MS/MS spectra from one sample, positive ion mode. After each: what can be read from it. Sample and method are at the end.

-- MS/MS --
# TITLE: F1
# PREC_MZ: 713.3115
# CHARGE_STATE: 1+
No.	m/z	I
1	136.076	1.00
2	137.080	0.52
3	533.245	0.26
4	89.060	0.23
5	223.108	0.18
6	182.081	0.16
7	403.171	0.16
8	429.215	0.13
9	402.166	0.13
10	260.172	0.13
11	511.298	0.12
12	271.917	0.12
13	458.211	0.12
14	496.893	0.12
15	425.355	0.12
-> Unassigned. Observed at 457 s. Collision energy 35.

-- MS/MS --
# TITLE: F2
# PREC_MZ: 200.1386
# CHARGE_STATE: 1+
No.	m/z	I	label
1	70.065	1.00	C4H8N+
2	57.069	0.20	C4H9+
3	141.102	0.17	C7H13N2O+
4	71.085	0.10	C5H11+
5	103.086	0.08	C4H11N2O+
6	74.096	0.07	C4H12N+
7	77.079	0.05
8	155.093	0.04
-> Ion C9H18N3O2+, likely [M+H]+ of C9H17N3O2; structure open. Class: Carboxylic acids and derivatives. Confidence 0.98. Observed at 454 s. Collision energy 35.
Possible structures for C9H17N3O2 [M+H]+ (probability): 0.20 CNC(=O)C(C)NC(=O)C1CCCN1 (in silico); 0.80 other

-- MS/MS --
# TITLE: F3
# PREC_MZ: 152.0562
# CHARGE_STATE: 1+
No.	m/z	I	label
1	152.056	1.00	C5H6N5O+ (precursor)
2	110.034	0.24	C4H4N3O+
3	128.045	0.14
4	135.029	0.10	C5H3N4O+
5	134.045	0.04	C5H4N5+
6	109.050	0.03	C4H5N4+
7	82.040	0.03
8	63.034	0.02
9	107.106	0.02
10	65.947	0.02
-> [M+H]+ of guanine (C5H5N5O); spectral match. Nc1nc(=O)c2[nH]cnc2[nH]1. Belongs to Imidazopyrimidines. Observed at 460 s. Collision energy 35.

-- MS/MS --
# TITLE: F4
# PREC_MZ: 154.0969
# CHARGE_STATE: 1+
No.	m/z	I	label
1	95.060	1.00	C5H7N2+
2	137.070	0.83	C7H9N2O+
3	109.075	0.26	C6H9N2+
4	154.096	0.14	C7H12N3O+ (precursor)
5	114.920	0.13
6	80.109	0.13
7	77.905	0.12
8	81.918	0.12
9	99.037	0.12
10	98.137	0.12
-> Ion C7H12N3O+, likely [M+H]+ of C7H11N3O; structure open. Confidence 0.93. Observed at 454 s. Collision energy 35.

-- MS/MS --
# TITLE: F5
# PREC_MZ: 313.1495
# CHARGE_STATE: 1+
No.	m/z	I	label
1	70.065	1.00	C4H8N+
2	115.086	0.62	C5H11N2O+
3	114.054	0.31	C5H8NO2+
4	142.049	0.25	C6H8NO3+
5	295.139	0.19	C13H19N4O4+
6	86.060	0.14	C4H8NO+
7	181.060	0.10	C8H9N2O3+
8	171.076	0.06	C7H11N2O3+
9	68.049	0.06	C4H6N+
10	199.070	0.05	C8H11N2O4+
11	268.128	0.04
12	181.068	0.03
13	296.123	0.02
14	238.871	0.02
-> Composition C13H21N4O5+; not identified further. Class: Carboxylic acids and derivatives. Confidence 1.00. Observed at 459 s. Collision energy 35.

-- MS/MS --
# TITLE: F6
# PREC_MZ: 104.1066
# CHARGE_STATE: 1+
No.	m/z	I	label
1	104.106	1.00	C5H14NO+ (precursor)
2	60.080	0.68	C3H10N+
3	58.065	0.24	C3H8N+
4	82.059	0.06
5	95.039	0.05
6	95.092	0.05
-> Composition C5H14NO+; not identified further. Class: Organonitrogen compounds. Confidence 1.00. Observed at 468 s. Collision energy 35.

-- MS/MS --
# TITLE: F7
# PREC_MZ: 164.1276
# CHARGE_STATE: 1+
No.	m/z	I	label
1	164.127	1.00	C7H18NO3+ (precursor)
2	58.065	0.46	C3H8N+
3	120.101	0.43	C5H14NO2+
4	102.091	0.34	C5H12NO+
5	88.075	0.16	C4H10NO+
6	76.075	0.04	C3H10NO+
7	74.059	0.04	C3H8NO+
8	118.086	0.03	C5H12NO2+
9	106.012	0.03
-> Composition C7H18NO3+; not identified further. Class: Organonitrogen compounds. Confidence 1.00. Observed at 459 s. Collision energy 35.

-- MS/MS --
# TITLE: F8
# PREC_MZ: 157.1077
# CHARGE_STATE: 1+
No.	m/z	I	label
1	70.065	1.00	C4H8N+
2	157.108	0.91	C6H13N4O+ (precursor)
3	112.086	0.82	C5H10N3+
4	97.076	0.59	C5H9N2+
5	114.102	0.33	C5H12N3+
6	98.060	0.19	C5H8NO+
7	140.081	0.13	C6H10N3O+
8	68.049	0.09	C4H6N+
9	85.076	0.08	C4H9N2+
10	55.054	0.06	C4H7+
11	102.865	0.05
-> Composition C6H13N4O+; not identified further. Confidence 1.00. Observed at 455 s. Collision energy 35.

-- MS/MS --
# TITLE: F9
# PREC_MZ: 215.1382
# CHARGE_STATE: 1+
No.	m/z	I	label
1	70.065	1.00	C4H8N+
2	215.138	0.10	C10H19N2O3+ (precursor)
-> Composition C10H19N2O3+; not identified further. Class: Carboxylic acids and derivatives. Confidence 0.94. Observed at 453 s. Collision energy 35.
Possible structures for C10H18N2O3 [M+H]+ (probability): 0.14 H-Pro-Val-OH, CC(C)C(NC(=O)C1CCCN1)C(=O)O; 0.86 other

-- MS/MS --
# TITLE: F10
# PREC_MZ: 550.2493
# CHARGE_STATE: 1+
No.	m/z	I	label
1	136.075	1.00	C8H10NO+
2	89.059	0.28	C4H9O2+
3	223.107	0.27	C11H15N2O3+
4	239.102	0.16	C11H15N2O4+
5	177.111	0.13	C8H17O4+
6	133.085	0.10	C6H13O3+
7	197.127	0.10	C10H17N2O2+
8	447.225	0.09
9	457.205	0.09	C23H29N4O6+
10	429.211	0.08	C22H29N4O5+
11	326.133	0.07	C14H20N3O6+
12	87.043	0.06	C4H7O2+
13	251.103	0.06
14	205.095	0.05
-> Ion C25H36N5O9+, likely [M+H]+ of C25H35N5O9; structure open. Class: Polypeptides. Confidence 0.91. Observed at 468 s. Collision energy 35.

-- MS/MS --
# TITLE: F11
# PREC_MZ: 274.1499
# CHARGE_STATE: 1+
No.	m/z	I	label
1	70.065	1.00	C4H8N+
2	274.150	0.92	C10H20N5O4+ (precursor)
3	229.128	0.63	C9H17N4O3+
4	71.049	0.35	C4H7O+
5	215.101	0.33	C9H15N2O4+
6	86.060	0.28	C4H8NO+
7	115.086	0.25	C5H11N2O+
8	98.060	0.23	C5H8NO+
9	185.102	0.20	C7H13N4O2+
10	170.080	0.18	C8H12NO3+
11	88.075	0.18	C4H10NO+
12	95.060	0.17	C5H7N2+
13	90.054	0.17	C3H8NO2+
14	112.086	0.16	C5H10N3+
15	192.132	0.14
16	143.081	0.13	C6H11N2O2+
17	149.927	0.13
18	154.189	0.12
19	83.937	0.11
20	83.994	0.10	C2N2O2+•
-> Ion C10H20N5O4+, likely [M+H]+ of C10H19N5O4; structure open. Confidence 0.96. Observed at 454 s. Collision energy 35.

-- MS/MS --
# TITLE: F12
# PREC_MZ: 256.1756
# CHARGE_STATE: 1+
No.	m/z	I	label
1	256.176	1.00	C11H22N5O2+ (precursor)
2	98.060	0.96	C5H8NO+
3	70.065	0.34	C4H8N+
4	114.102	0.28	C5H12N3+
5	197.128	0.19	C10H17N2O2+
6	239.149	0.19	C11H19N4O2+
7	72.080	0.18	C4H10N+
8	126.055	0.13	C6H8NO2+
9	146.860	0.13
10	246.198	0.12
11	70.067	0.12
12	178.806	0.12
13	180.998	0.12
-> Ion C11H22N5O2+, likely [M+H]+ of C11H21N5O2; structure open. Class: Carboxylic acids and derivatives. Confidence 0.96. Observed at 465 s. Collision energy 35.
Possible structures for C11H21N5O2 [M+H]+ (probability): 0.34 NC(N)=NCCCCNC(=O)C1CCCN1C=O; 0.66 other

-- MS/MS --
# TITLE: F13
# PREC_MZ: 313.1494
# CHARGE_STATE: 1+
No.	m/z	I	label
1	70.065	1.00	C4H8N+
2	115.086	0.74	C5H11N2O+
3	114.054	0.37	C5H8NO2+
4	295.139	0.21	C13H19N4O4+
5	142.049	0.21	C6H8NO3+
6	86.060	0.14	C4H8NO+
7	181.060	0.12	C8H9N2O3+
8	68.049	0.05	C4H6N+
9	171.076	0.05	C7H11N2O3+
10	199.070	0.04	C8H11N2O4+
11	296.123	0.04
12	112.925	0.03
13	166.017	0.03
14	153.091	0.03
-> Composition C13H21N4O5+; not identified further. Confidence 1.00. Observed at 465 s. Collision energy 35.

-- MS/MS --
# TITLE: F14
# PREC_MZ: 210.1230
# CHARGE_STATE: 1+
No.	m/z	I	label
1	210.123	1.00	C10H16N3O2+ (precursor)
2	70.065	0.41	C4H8N+
3	113.070	0.17	C5H9N2O+
4	182.128	0.03	C9H16N3O+
5	95.060	0.02	C5H7N2+
6	68.049	0.02	C4H6N+
7	188.876	0.02
8	87.047	0.02
-> Ion C10H16N3O2+, likely [M+H]+ of C10H15N3O2; structure open. Confidence 0.89. Observed at 467 s. Collision energy 35.

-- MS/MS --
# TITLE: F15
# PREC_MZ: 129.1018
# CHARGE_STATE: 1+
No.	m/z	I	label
1	70.065	1.00	C4H8N+
2	129.102	0.06	C6H13N2O+ (precursor)
3	60.044	0.02
-> Composition C6H13N2O+; not identified further. Confidence 0.99. Observed at 461 s. Collision energy 35.
Possible structures for C6H12N2O [M+H]+ (probability): 0.14 N-pyrrolidin-3-ylacetamide, CC(=O)NC1CCNC1; 0.86 other

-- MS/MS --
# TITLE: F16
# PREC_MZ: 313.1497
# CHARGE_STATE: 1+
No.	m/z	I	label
1	70.065	1.00	C4H8N+
2	115.086	0.65	C5H11N2O+
3	114.054	0.33	C5H8NO2+
4	142.049	0.21	C6H8NO3+
5	295.139	0.19	C13H19N4O4+
6	86.059	0.12	C4H8NO+
7	181.060	0.10	C8H9N2O3+
8	199.070	0.07	C8H11N2O4+
9	171.075	0.06	C7H11N2O3+
10	68.049	0.04	C4H6N+
11	296.123	0.03
12	268.128	0.03
-> Composition C13H21N4O5+; not identified further. Class: Carboxylic acids and derivatives. Confidence 1.00. Observed at 462 s. Collision energy 35.

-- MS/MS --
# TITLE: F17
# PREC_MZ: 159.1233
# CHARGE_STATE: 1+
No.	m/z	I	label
1	100.075	1.00	C5H10NO+
2	113.107	0.72
3	57.044	0.51	C2H5N2+
4	159.123	0.30	C6H15N4O+ (precursor)
5	86.096	0.25	C5H12N+
6	72.080	0.22	C4H10N+
7	58.028	0.18	C2H4NO+
8	142.097	0.14	C6H12N3O+
9	84.080	0.14	C5H10N+
10	65.906	0.09
11	52.928	0.07
12	107.061	0.07
13	149.117	0.07
14	62.934	0.07
-> Ion C6H15N4O+, likely [M+H]+ of C6H14N4O; structure open. Confidence 0.93. Observed at 455 s. Collision energy 35.

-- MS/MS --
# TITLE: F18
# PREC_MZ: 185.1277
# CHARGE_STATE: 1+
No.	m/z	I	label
1	70.065	1.00	C4H8N+
2	117.979	0.53
3	116.971	0.51
4	185.128	0.18	C9H17N2O2+ (precursor)
5	88.075	0.17	C4H10NO+
6	98.961	0.10
7	58.942	0.09
8	139.987	0.06
9	57.934	0.06
10	99.969	0.05
11	75.945	0.04
12	161.969	0.04
13	140.995	0.04
14	143.958	0.03
15	102.956	0.02
-> Ion C9H17N2O2+, likely [M+H]+ of C9H16N2O2; structure open. Class: Carboxylic acids and derivatives. Confidence 0.95. Observed at 459 s. Collision energy 35.
Possible structures for C9H16N2O2 [M+H]+ (probability): 0.28 morpholin-4-yl(pyrrolidin-2-yl)methanone, O=C(C1CCCN1)N1CCOCC1; 0.72 other

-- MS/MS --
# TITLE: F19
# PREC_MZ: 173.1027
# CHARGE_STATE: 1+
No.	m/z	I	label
1	86.060	1.00	C4H8NO+
2	113.070	0.64	C5H9N2O+
3	114.054	0.64	C5H8NO2+
4	128.081	0.34	C5H10N3O+
5	97.028	0.33
6	69.033	0.30	C4H5O+
7	173.103	0.23	C6H13N4O2+ (precursor)
8	111.055	0.19	C5H7N2O+
9	114.091	0.18
10	171.130	0.16
11	60.982	0.15
12	96.081	0.14
13	156.112	0.14
14	58.067	0.14
-> Ion C6H13N4O2+, likely [M+H]+ of C6H12N4O2; structure open. Class: Carboxylic acids and derivatives. Confidence 0.97. Observed at 452 s. Collision energy 35.
Possible structures for C6H12N4O2 [M+H]+ (probability): 0.14 N=C(N)NCCCC(=O)C(N)=O (in silico); 0.86 other

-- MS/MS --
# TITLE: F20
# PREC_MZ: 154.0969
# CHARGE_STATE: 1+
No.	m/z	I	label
1	154.097	1.00	C7H12N3O+ (precursor)
2	70.065	0.46	C4H8N+
3	95.060	0.34	C5H7N2+
4	82.065	0.30	C5H8N+
5	97.076	0.26	C5H9N2+
6	126.102	0.24	C6H12N3+
7	109.075	0.18	C6H9N2+
8	71.047	0.17
9	137.070	0.15	C7H9N2O+
10	60.921	0.15
11	83.934	0.12
-> Ion C7H12N3O+, likely [M+H]+ of C7H11N3O; structure open. Confidence 0.83. Observed at 457 s. Collision energy 35.

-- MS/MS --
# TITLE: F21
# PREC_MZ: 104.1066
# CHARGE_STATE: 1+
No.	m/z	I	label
1	104.106	1.00	C5H14NO+ (precursor)
2	60.080	0.46	C3H10N+ protonated trimethylamine
3	58.065	0.18	C3H8N+ dimethyliminium
4	62.060	0.17	C2H8NO+
5	59.073	0.04
6	63.998	0.03
7	71.957	0.03
-> C5H14NO, seen as [M]+; assigned to Choline, C[N+](C)(C)CCO. Class: Organonitrogen compounds. Confidence 0.94. Observed at 459 s. Collision energy 35.
Possible structures for C5H14NO [M]+ (probability): 0.94 Choline, C[N+](C)(C)CCO; 0.06 other

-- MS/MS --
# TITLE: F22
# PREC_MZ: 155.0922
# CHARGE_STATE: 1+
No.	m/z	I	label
1	70.065	1.00	C4H8N+
2	112.086	0.53	C5H10N3+
3	97.075	0.42	C5H9N2+
4	114.102	0.15
5	98.060	0.15	C5H8NO+
6	58.070	0.10
7	152.000	0.09
8	98.063	0.09
9	124.110	0.09
10	140.082	0.09
11	58.037	0.08
12	61.982	0.08
13	79.077	0.08
-> Composition C6H11N4O+; not identified further. Confidence 0.98. Observed at 459 s. Collision energy 35.

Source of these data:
Source: Homo sapiens
Acquired on: Obitrap ID-X Tribrid
Sample: decomposition stage: Fresh; method: HILIC, positive ESI, metabolomics; time: 2-10 days (fresh, pre-placement); material: tibial bone; clinical group: deceased body donor
Project: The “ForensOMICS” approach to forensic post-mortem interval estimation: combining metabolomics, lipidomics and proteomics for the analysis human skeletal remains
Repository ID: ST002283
